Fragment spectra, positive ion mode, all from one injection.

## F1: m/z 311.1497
strong (>30%): 173.0962 [C12H13O+] 187.1119 [C13H15O+] 191.0704 [C11H11O3+] 191.1071 [C12H15O2+] 201.0913 [C13H13O2+] 205.1226 [C13H17O2+] 215.1070 [C14H15O2+ loss of C2H8O4] 219.0658 219.1012 [C13H15O3+ loss of C3H8O3] 233.1174 [C14H17O3+ loss of C2H6O3] 247.1334 [C15H19O3+ loss of CH2O2 + H2O] 261.1122 [C15H17O4+ loss of CH6O2] 293.1389 [C16H21O5+ loss of H2O] 311.1502 [C16H23O6+ precursor]
Annotation: Ion C16H23O6+, likely [M+H]+ of C16H22O6; structure open. Estimated probability 0.93. Retention 4.0 min.

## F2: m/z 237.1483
strong (>30%): 237.1487 [C14H21O3+ precursor]
medium (5-30%): 121.0652 [C8H9O+] 131.0857 [C10H11+] 135.0807 [C9H11O+] 137.0598 [C8H9O2+] 159.1170 [C12H15+ loss of C2H6O3] 163.0755 [C10H11O2+ loss of C4H10O] 177.0911 [C11H13O2+ loss of C3H8O] 177.1276 [C12H17O+ loss of C2H4O2] 181.0861 [C10H13O3+ loss of C4H8] 219.1381 [C14H19O2+ loss of H2O]
weak (<5%): 107.0860 [C8H11+] 109.0653 [C7H9O+] 149.0962 [C10H13O+ loss of C4H8O2]
Annotation: Ion C14H21O3+, likely [M+H]+ of C14H20O3; structure open. Estimated probability 0.90. Retention 4.0 min.

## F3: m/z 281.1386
strong (>30%): 147.0807 [C10H11O+] 161.0599 [C10H9O2+] 161.0964 [C11H13O+] 175.0754 [C11H11O2+] 175.1120 [C12H15O+] 203.1068 [C13H15O2+ loss of C2H6O3] 207.1014 [C12H15O3+ loss of C3H6O2] 217.1227 [C14H17O2+ loss of CH2O2 + H2O] 221.0811 [C12H13O4+ loss of C3H8O] 221.1173 [C13H17O3+ loss of C2H4O2] 235.1328 [C14H19O3+ loss of CH2O2] 249.1120 [C14H17O4+ loss of CH4O] 263.1285 [C15H19O4+ loss of H2O] 281.1390 [C15H21O5+ precursor]
Annotation: The ion is C15H21O5+. Estimated probability 1.00. Retention 4.0 min.

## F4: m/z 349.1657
strong (>30%): 189.0914 [C12H13O2+] 213.0909 [C14H13O2+] 227.1074 [C15H15O2+] 231.1020 [C14H15O3+] 245.1170 [C15H17O3+] 259.0960 [C15H15O4+ loss of C4H10O2] 273.1128 [C16H17O4+ loss of C3H8O2] 287.1288 [C17H19O4+ loss of C2H6O2] 287.1647 [C18H23O3+ loss of CH2O3] 291.1233 [C16H19O5+ loss of C3H6O] 315.1595 319.1181 [C17H19O6+ loss of C2H6] 333.1337 [C18H21O6+ loss of CH4] 333.1698
Annotation: The ion is C19H25O6+. Estimated probability 0.99. Retention 4.0 min.

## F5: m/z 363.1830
strong (>30%): 201.0907 [C13H13O2+] 215.1066 [C14H15O2+] 229.1223 [C15H17O2+] 243.1013 [C15H15O3+] 257.1179 [C16H17O3+] 285.1133 [C17H17O4+ loss of C3H10O2] 285.1491 [C18H21O3+ loss of C2H6O3] 299.1653 [C19H23O3+ loss of CH2O2 + H2O] 303.1240 [C17H19O5+ loss of C3H8O] 327.1599 [C20H23O4+ loss of 2 H2O] 331.1206 345.1335 345.1702 [C20H25O5+ loss of H2O] 363.1809 [C20H27O6+ precursor]
Annotation: Ion C20H27O6+, likely [M+H]+ of C20H26O6; structure open. Estimated probability 0.94. Retention 4.0 min.

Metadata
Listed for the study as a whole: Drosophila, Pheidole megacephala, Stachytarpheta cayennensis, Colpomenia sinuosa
MS platform: Q Exactive
Sample metadata: method: C18 reverse phase, positive mode, Q Exactive; material: seawater dissolved organic matter; latitude and longitude as deposited: 21.63 N, 158.05 W; extract: methanol (100%)
Data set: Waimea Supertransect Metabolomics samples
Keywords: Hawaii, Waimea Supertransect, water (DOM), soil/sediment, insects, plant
